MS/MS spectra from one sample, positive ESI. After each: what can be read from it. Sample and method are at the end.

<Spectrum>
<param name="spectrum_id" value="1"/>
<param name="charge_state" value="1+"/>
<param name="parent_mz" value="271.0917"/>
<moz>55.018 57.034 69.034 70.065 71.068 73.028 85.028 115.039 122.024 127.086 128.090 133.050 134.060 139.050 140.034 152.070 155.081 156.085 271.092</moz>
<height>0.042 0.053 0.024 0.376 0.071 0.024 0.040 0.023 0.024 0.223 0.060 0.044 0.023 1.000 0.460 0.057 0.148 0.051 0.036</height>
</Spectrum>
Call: Composition C11H15N2O6+; not identified further. Confidence 1.00. RT = 63 s.
Fragment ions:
  m/z 55.018 C3H3O+
  m/z 57.034 C3H5O+
  m/z 70.065 C4H8N+
  m/z 127.086 C6H11N2O+ loss of C5H4O5
  m/z 133.050 C5H9O4+ loss of C6H6N2O2
  m/z 139.050 C6H7N2O2+ loss of C5H8O4
  m/z 140.034 C6H6NO3+ loss of C5H9NO3
  m/z 152.070 C8H10NO2+ loss of C3H5NO4
  m/z 155.081 C7H11N2O2+ loss of C4H4O4
  m/z 271.092 C11H15N2O6+ precursor
Candidates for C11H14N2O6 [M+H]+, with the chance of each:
  1 Beta-ribofuranosylpyridin-4-one 3-carboxamide, NC(=O)c1cn(C2OC(CO)C(O)C2O)ccc1=O, p=0.16
  NC(=O)c1cccn(C2OC(CO)C(O)C2O)c1=O, p=0.07
  other, p=0.77

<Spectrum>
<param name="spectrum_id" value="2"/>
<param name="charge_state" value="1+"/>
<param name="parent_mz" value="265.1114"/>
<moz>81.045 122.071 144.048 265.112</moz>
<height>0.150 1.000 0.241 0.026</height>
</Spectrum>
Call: Thiamine, C12H17N4OS, [M]+, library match (level 2). SMILES Cc1ncc(C[n+]2csc(CCO)c2C)c(=N)[nH]1 Isomers are not excluded. Belongs to Organoheterocyclic compounds / Diazines. RT = 75 s.
Fragment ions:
  m/z 81.045 C4H5N2+ loss of C8H12N2OS
  m/z 122.071 C6H8N3+ loss of C6H9NOS
  m/z 144.048 C6H10NOS+ loss of C6H7N3
  m/z 265.112 C12H17N4OS+ precursor

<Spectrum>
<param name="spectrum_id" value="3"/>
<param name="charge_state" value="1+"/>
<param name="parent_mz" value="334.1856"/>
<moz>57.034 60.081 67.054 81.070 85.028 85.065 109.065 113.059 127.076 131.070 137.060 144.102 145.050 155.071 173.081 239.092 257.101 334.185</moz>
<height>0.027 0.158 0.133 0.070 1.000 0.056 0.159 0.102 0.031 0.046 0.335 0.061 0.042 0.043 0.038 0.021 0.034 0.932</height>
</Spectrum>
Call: Composition C15H28NO7+; not identified further. Class: Fatty Acyls. Confidence 1.00. RT = 151 s.
Fragment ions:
  m/z 60.081 C3H10N+
  m/z 67.054 C5H7+
  m/z 81.070 C6H9+
  m/z 85.028 C4H5O2+
  m/z 85.065 C5H9O+
  m/z 109.065 C7H9O+
  m/z 113.059 C6H9O2+
  m/z 131.070 C6H11O3+
  m/z 137.060 C8H9O2+ loss of C7H19NO5
  m/z 144.102 C7H14NO2+ loss of C8H14O5
  m/z 145.050 C6H9O4+ loss of C9H19NO3
  m/z 155.071 C8H11O3+ loss of C7H17NO4
  m/z 334.185 C15H28NO7+ precursor

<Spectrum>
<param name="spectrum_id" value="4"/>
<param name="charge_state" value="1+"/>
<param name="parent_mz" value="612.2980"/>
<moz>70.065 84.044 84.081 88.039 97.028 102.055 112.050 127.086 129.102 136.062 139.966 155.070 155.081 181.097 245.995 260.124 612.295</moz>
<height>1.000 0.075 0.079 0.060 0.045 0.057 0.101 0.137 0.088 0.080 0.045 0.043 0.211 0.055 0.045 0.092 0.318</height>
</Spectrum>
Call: Composition C26H42N7O10+; not identified further. Class: Polypeptides. Confidence 0.92. RT = 175 s.
Fragment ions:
  m/z 70.065 C4H8N+
  m/z 84.044 C4H6NO+
  m/z 84.081 C5H10N+
  m/z 88.039 C3H6NO2+
  m/z 97.028 C5H5O2+
  m/z 102.055 C4H8NO2+
  m/z 112.050 C4H6N3O+
  m/z 127.086 C6H11N2O+
  m/z 136.062 C5H6N5+
  m/z 155.070 C8H11O3+
  m/z 155.081 C7H11N2O2+
  m/z 181.097 C9H13N2O2+
  m/z 260.124 C10H18N3O5+
  m/z 612.295 C26H42N7O10+ precursor

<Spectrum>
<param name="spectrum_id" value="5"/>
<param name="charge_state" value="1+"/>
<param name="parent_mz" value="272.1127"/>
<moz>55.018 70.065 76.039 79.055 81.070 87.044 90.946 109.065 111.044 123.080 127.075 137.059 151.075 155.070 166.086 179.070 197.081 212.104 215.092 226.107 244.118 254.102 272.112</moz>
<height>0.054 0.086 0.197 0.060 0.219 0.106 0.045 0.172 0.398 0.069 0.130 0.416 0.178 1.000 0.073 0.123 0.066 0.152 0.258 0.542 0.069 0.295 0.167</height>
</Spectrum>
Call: Composition C12H18NO6+; not identified further. Class: Carboxylic acids and derivatives. Confidence 0.99. RT = 179 s.
Fragment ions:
  m/z 55.018 C3H3O+
  m/z 70.065 C4H8N+
  m/z 76.039 C2H6NO2+ loss of C10H12O4
  m/z 79.055 C6H7+ loss of C6H11NO6
  m/z 81.070 C6H9+ loss of C6H9NO6
  m/z 87.044 C4H7O2+ loss of C8H11NO4
  m/z 109.065 C7H9O+ loss of C5H9NO5
  m/z 111.044 C6H7O2+ loss of C6H11NO4
  m/z 123.080 C8H11O+ loss of C4H7NO5
  m/z 127.075 C7H11O2+ loss of C5H7NO4
  m/z 137.059 C8H9O2+ loss of C4H9NO4
  m/z 151.075 C9H11O2+ loss of C3H7NO4
  m/z 155.070 C8H11O3+ loss of C4H7NO3
  m/z 166.086 C9H12NO2+ loss of C3H6O4
  m/z 179.070 C10H11O3+ loss of C2H7NO3
  m/z 197.081 C10H13O4+ loss of C2H5NO2
  m/z 212.104 C11H16O4+•
  m/z 215.092 C10H15O5+ loss of C2H3NO
  m/z 226.107 C11H16NO4+ loss of CH2O2
  m/z 244.118 C11H18NO5+ loss of CO
  m/z 254.102 C12H16NO5+ loss of H2O
  m/z 272.112 C12H18NO6+ precursor
Candidates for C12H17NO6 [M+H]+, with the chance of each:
  O=C(O)CNC(=O)CC1CCC2(CCCC(=O)O2)O1 (in silico), p=0.11
  other, p=0.89

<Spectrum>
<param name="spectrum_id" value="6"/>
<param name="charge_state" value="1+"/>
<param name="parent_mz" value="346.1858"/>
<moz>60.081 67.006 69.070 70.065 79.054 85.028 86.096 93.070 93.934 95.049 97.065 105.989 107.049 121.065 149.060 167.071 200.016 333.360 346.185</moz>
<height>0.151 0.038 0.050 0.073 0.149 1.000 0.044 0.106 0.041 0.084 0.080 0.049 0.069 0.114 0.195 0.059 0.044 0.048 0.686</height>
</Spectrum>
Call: Composition C16H28NO7+; not identified further. Class: Fatty Acyls. Confidence 0.97. RT = 186 s.
Fragment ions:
  m/z 60.081 C3H10N+
  m/z 69.070 C5H9+
  m/z 70.065 C4H8N+
  m/z 79.054 C6H7+
  m/z 85.028 C4H5O2+
  m/z 86.096 C5H12N+
  m/z 93.070 C7H9+
  m/z 95.049 C6H7O+
  m/z 97.065 C6H9O+
  m/z 107.049 C7H7O+
  m/z 121.065 C8H9O+
  m/z 149.060 C9H9O2+ loss of C7H19NO5
  m/z 346.185 C16H28NO7+ precursor

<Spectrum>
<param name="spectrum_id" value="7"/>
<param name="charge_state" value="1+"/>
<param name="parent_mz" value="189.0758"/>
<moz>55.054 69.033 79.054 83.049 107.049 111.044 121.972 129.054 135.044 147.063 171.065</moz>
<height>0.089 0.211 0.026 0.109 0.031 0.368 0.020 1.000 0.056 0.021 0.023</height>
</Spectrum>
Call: Composition C8H13O5+; not identified further. Confidence 1.00. RT = 190 s.
Fragment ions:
  m/z 55.054 C4H7+ loss of C4H6O5
  m/z 69.033 C4H5O+ loss of C4H8O4
  m/z 83.049 C5H7O+ loss of C3H6O4
  m/z 111.044 C6H7O2+ loss of C2H6O3
  m/z 129.054 C6H9O3+ loss of C2H4O2
  m/z 135.044 C8H7O2+ loss of 3 H2O

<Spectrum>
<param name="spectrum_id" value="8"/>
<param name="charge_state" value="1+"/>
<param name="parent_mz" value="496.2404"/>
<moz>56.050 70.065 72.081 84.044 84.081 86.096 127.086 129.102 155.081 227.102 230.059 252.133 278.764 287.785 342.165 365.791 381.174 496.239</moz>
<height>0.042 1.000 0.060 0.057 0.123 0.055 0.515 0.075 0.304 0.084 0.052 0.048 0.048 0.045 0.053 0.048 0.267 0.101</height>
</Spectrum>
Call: C22H34N5O8+; most likely C22H33N5O8 as [M+H]+. No structure assigned. Class: Polypeptides. Confidence 0.96. RT = 196 s.
Fragment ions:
  m/z 56.050 C3H6N+
  m/z 70.065 C4H8N+
  m/z 72.081 C4H10N+
  m/z 84.044 C4H6NO+
  m/z 84.081 C5H10N+
  m/z 86.096 C5H12N+
  m/z 127.086 C6H11N2O+
  m/z 155.081 C7H11N2O2+
  m/z 227.102 C10H15N2O4+
  m/z 252.133 C12H18N3O3+
  m/z 342.165 C15H24N3O6+ loss of C7H10N2O2
  m/z 496.239 C22H34N5O8+ precursor
Candidates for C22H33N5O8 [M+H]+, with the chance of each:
  NCC(=O)N1CCCC1C(=O)N1CCCC1C(=O)NC(CCC(=O)O)C(=O)N1CCCC1C(=O)O (in silico), p=0.20
  other, p=0.80

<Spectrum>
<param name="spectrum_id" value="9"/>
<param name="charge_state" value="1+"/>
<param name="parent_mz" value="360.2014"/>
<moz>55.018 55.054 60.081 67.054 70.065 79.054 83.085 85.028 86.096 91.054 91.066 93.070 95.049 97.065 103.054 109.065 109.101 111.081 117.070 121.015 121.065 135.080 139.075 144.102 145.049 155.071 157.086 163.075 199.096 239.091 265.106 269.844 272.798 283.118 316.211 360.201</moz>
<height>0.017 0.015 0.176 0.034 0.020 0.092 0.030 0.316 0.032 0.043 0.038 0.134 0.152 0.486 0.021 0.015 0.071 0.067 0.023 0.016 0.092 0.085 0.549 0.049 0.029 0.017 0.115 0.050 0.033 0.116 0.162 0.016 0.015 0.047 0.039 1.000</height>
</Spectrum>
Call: C17H30NO7+; most likely C17H29NO7 as [M+H]+. No structure assigned. Class: Fatty Acyls. Confidence 0.95. RT = 217 s.
Fragment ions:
  m/z 60.081 C3H10N+
  m/z 67.054 C5H7+
  m/z 79.054 C6H7+
  m/z 83.085 C6H11+
  m/z 85.028 C4H5O2+
  m/z 86.096 C5H12N+
  m/z 91.054 C7H7+
  m/z 93.070 C7H9+
  m/z 95.049 C6H7O+
  m/z 97.065 C6H9O+
  m/z 109.101 C8H13+
  m/z 111.081 C7H11O+
  m/z 117.070 C9H9+
  m/z 121.065 C8H9O+
  m/z 135.080 C9H11O+
  m/z 139.075 C8H11O2+
  m/z 144.102 C7H14NO2+
  m/z 145.049 C6H9O4+
  m/z 157.086 C8H13O3+
  m/z 163.075 C10H11O2+ loss of C7H19NO5
  m/z 199.096 C10H15O4+ loss of C7H15NO3
  m/z 265.106 C14H17O5+ loss of C3H13NO2
  m/z 283.118 C14H19O6+ loss of C3H11NO
  m/z 316.211 C16H30NO5+ loss of CO2
  m/z 360.201 C17H30NO7+ precursor
Candidates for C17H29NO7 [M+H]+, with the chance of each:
  C[N+](C)(C)CC(CC(=O)[O-])OC(=O)CC1CCC(CCCC(=O)O)O1 (in silico), p=0.11
  other, p=0.89

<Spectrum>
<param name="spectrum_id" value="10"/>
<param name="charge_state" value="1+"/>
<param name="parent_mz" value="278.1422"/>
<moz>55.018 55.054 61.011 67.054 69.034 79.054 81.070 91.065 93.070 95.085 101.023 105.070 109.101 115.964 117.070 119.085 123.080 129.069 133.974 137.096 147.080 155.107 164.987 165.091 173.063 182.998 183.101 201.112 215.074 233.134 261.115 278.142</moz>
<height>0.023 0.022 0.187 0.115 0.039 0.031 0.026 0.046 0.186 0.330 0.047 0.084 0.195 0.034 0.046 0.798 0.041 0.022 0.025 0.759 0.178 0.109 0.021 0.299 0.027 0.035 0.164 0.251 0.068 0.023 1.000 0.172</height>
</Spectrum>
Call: C12H24NO4S+; most likely C12H20O4S as [M+NH4]+. No structure assigned. Confidence 0.95. RT = 233 s.
Fragment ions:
  m/z 61.011 C2H5S+
  m/z 67.054 C5H7+
  m/z 93.070 C7H9+ loss of C5H15NO4S
  m/z 95.085 C7H11+ loss of C5H13NO4S
  m/z 101.023 C4H5O3+ loss of C8H19NOS
  m/z 105.070 C8H9+ loss of C4H15NO4S
  m/z 109.101 C8H13+ loss of C4H11NO4S
  m/z 117.070 C9H9+ loss of C3H15NO4S
  m/z 119.085 C9H11+ loss of C3H13NO4S
  m/z 123.080 C8H11O+ loss of C4H13NO3S
  m/z 137.096 C9H13O+ loss of C3H11NO3S
  m/z 147.080 C10H11O+ loss of C2H13NO3S
  m/z 155.107 C9H15O2+ loss of C3H9NO2S
  m/z 165.091 C10H13O2+ loss of C2H11NO2S
  m/z 183.101 C10H15O3+ loss of C2H9NOS
  m/z 201.112 C10H17O4+ loss of C2H7NS
  m/z 261.115 C12H21O4S+ loss of NH3
  m/z 278.142 C12H24NO4S+ precursor

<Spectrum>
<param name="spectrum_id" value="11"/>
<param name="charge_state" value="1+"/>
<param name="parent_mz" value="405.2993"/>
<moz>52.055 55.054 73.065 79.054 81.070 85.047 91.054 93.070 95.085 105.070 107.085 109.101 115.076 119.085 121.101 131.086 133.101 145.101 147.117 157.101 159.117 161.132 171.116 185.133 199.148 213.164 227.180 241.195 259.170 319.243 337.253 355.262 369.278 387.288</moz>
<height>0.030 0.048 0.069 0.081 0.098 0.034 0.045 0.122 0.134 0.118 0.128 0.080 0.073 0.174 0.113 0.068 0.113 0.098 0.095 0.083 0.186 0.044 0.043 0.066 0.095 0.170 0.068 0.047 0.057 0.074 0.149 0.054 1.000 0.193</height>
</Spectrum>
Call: Composition C25H41O4+; not identified further. Class: Steroids and steroid derivatives. Confidence 1.00. RT = 415 s.
Fragment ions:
  m/z 55.054 C4H7+
  m/z 73.065 C4H9O+
  m/z 79.054 C6H7+
  m/z 81.070 C6H9+
  m/z 91.054 C7H7+
  m/z 93.070 C7H9+
  m/z 95.085 C7H11+
  m/z 105.070 C8H9+
  m/z 107.085 C8H11+
  m/z 109.101 C8H13+
  m/z 115.076 C6H11O2+
  m/z 119.085 C9H11+
  m/z 121.101 C9H13+
  m/z 131.086 C10H11+
  m/z 133.101 C10H13+
  m/z 145.101 C11H13+
  m/z 147.117 C11H15+
  m/z 157.101 C12H13+
  m/z 159.117 C12H15+
  m/z 161.132 C12H17+
  m/z 171.116 C13H15+
  m/z 185.133 C14H17+
  m/z 199.148 C15H19+
  m/z 213.164 C16H21+ loss of C9H20O4
  m/z 227.180 C17H23+ loss of C8H18O4
  m/z 241.195 C18H25+ loss of C7H16O4
  m/z 259.170 C17H23O2+ loss of C8H18O2
  m/z 337.253 C24H33O+ loss of CH8O3
  m/z 355.262 C24H35O2+ loss of CH6O2
  m/z 369.278 C25H37O2+ loss of 2 H2O
  m/z 387.288 C25H39O3+ loss of H2O

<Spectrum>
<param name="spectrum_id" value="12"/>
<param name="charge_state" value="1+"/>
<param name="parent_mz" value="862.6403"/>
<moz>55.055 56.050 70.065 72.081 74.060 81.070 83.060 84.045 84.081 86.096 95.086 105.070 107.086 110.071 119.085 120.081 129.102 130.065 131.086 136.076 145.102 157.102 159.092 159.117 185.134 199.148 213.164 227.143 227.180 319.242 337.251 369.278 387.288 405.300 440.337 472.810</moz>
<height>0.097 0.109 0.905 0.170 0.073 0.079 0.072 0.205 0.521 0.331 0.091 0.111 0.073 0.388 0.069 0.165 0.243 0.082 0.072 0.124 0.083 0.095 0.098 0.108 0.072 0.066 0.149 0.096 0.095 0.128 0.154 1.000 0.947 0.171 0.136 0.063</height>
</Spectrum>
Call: Composition C50H88NO10+; not identified further. This ion alone may not settle the call. Confidence 0.90. RT = 416 s.
Fragment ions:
  m/z 55.055 C4H7+
  m/z 56.050 C3H6N+
  m/z 70.065 C4H8N+
  m/z 72.081 C4H10N+
  m/z 74.060 C3H8NO+
  m/z 81.070 C6H9+
  m/z 84.045 C4H6NO+
  m/z 84.081 C5H10N+
  m/z 86.096 C5H12N+
  m/z 95.086 C7H11+
  m/z 105.070 C8H9+
  m/z 107.086 C8H11+
  m/z 119.085 C9H11+
  m/z 130.065 C9H8N+
  m/z 131.086 C10H11+
  m/z 145.102 C11H13+
  m/z 157.102 C12H13+
  m/z 159.117 C12H15+
  m/z 199.148 C15H19+
  m/z 213.164 C16H21+
  m/z 227.143 C16H19O+
  m/z 227.180 C17H23+
  m/z 319.242 C24H31+
  m/z 337.251 C24H33O+
  m/z 369.278 C25H37O2+
  m/z 387.288 C25H39O3+
  m/z 405.300 C25H41O4+
  m/z 440.337 C25H46NO5+

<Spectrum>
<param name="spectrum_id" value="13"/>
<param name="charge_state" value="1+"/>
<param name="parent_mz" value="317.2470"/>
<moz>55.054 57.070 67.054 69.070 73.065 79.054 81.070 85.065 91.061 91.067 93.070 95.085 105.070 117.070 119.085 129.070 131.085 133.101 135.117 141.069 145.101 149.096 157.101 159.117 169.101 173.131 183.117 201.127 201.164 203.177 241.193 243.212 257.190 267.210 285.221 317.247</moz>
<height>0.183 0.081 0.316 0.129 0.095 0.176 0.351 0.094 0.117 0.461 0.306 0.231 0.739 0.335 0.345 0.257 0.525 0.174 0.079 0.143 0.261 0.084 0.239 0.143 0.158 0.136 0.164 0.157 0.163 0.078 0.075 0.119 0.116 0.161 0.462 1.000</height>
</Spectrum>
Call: Composition C21H33O2+; not identified further. Confidence 1.00. RT = 492 s.
Fragment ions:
  m/z 55.054 C4H7+
  m/z 57.070 C4H9+
  m/z 67.054 C5H7+
  m/z 69.070 C5H9+
  m/z 73.065 C4H9O+
  m/z 79.054 C6H7+
  m/z 81.070 C6H9+
  m/z 85.065 C5H9O+
  m/z 93.070 C7H9+
  m/z 95.085 C7H11+
  m/z 105.070 C8H9+
  m/z 117.070 C9H9+
  m/z 119.085 C9H11+ loss of C12H22O2
  m/z 129.070 C10H9+ loss of C11H24O2
  m/z 131.085 C10H11+ loss of C11H22O2
  m/z 133.101 C10H13+ loss of C11H20O2
  m/z 135.117 C10H15+ loss of C11H18O2
  m/z 141.069 C11H9+ loss of C10H24O2
  m/z 145.101 C11H13+ loss of C10H20O2
  m/z 149.096 C10H13O+ loss of C11H20O
  m/z 157.101 C12H13+ loss of C9H20O2
  m/z 159.117 C12H15+ loss of C9H18O2
  m/z 169.101 C13H13+ loss of C8H20O2
  m/z 201.127 C14H17O+ loss of C7H16O
  m/z 201.164 C15H21+ loss of C6H12O2
  m/z 257.190 C18H25O+ loss of C3H8O
  m/z 267.210 C20H27+ loss of CH6O2
  m/z 285.221 C20H29O+ loss of CH4O
  m/z 317.247 C21H33O2+ precursor

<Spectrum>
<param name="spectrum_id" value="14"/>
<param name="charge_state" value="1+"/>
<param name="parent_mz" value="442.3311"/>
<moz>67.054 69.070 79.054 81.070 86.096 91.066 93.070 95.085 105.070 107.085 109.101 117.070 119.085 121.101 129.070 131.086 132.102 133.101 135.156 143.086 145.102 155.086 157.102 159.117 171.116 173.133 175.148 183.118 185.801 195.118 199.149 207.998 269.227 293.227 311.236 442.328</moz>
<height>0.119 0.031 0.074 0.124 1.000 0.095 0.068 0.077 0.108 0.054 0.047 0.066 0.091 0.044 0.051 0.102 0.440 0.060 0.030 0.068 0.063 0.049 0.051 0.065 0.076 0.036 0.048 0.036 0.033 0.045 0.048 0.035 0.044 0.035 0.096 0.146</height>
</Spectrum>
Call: C28H44NO3+; most likely C28H43NO3 as [M+H]+. No structure assigned. Class: Carboxylic acids and derivatives. Confidence 0.93. RT = 512 s.
Fragment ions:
  m/z 67.054 C5H7+
  m/z 79.054 C6H7+
  m/z 81.070 C6H9+
  m/z 86.096 C5H12N+
  m/z 93.070 C7H9+
  m/z 95.085 C7H11+
  m/z 105.070 C8H9+
  m/z 107.085 C8H11+
  m/z 109.101 C8H13+
  m/z 117.070 C9H9+
  m/z 119.085 C9H11+
  m/z 121.101 C9H13+
  m/z 129.070 C10H9+
  m/z 131.086 C10H11+
  m/z 132.102 C6H14NO2+
  m/z 133.101 C10H13+
  m/z 143.086 C11H11+
  m/z 145.102 C11H13+
  m/z 155.086 C12H11+
  m/z 157.102 C12H13+
  m/z 159.117 C12H15+
  m/z 171.116 C13H15+
  m/z 175.148 C13H19+
  m/z 311.236 C22H31O+ loss of C6H13NO2
  m/z 442.328 C28H44NO3+ precursor

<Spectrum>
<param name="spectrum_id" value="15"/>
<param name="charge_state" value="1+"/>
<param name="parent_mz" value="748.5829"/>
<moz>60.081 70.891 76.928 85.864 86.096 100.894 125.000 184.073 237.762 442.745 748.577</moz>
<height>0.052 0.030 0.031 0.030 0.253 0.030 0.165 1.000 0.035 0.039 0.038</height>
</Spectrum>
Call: Lipid: PC 33:0 (C41H82NO8P, [M+H]+). Only the total of carbons and double bonds is known. RT = 530 s.
Fragment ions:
  m/z 60.081 C3H10N+
  m/z 86.096 C5H12N+
  m/z 125.000 C2H6O4P+
  m/z 184.073 C5H15NO4P+
  m/z 748.577 C41H83NO8P+ precursor

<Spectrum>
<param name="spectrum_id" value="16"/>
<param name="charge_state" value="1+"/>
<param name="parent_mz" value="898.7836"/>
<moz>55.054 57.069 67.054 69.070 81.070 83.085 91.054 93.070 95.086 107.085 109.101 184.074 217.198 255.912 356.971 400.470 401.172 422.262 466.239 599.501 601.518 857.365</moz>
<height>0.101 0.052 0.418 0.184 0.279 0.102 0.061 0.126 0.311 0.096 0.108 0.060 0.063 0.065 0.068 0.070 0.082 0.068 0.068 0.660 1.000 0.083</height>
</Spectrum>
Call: triacylglycerol; TG 54:5; C57H100O6; [M+NH4]+. RT = 544 s.
Fragment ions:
  m/z 55.054 C4H7+
  m/z 57.069 C4H9+
  m/z 67.054 C5H7+
  m/z 69.070 C5H9+
  m/z 81.070 C6H9+
  m/z 83.085 C6H11+
  m/z 91.054 C7H7+
  m/z 93.070 C7H9+
  m/z 95.086 C7H11+
  m/z 107.085 C8H11+
  m/z 109.101 C8H13+
  m/z 599.501 C39H67O4+
  m/z 601.518 C39H69O4+

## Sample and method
Sample origin: Mus musculus
Acquired on: Q Exactive
Preparation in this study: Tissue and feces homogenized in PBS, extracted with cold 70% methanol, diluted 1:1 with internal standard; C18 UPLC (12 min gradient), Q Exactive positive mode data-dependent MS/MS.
Material: liver
Extract: 70% methanol
Study: BAAT knockout mouse metabolome
Accession: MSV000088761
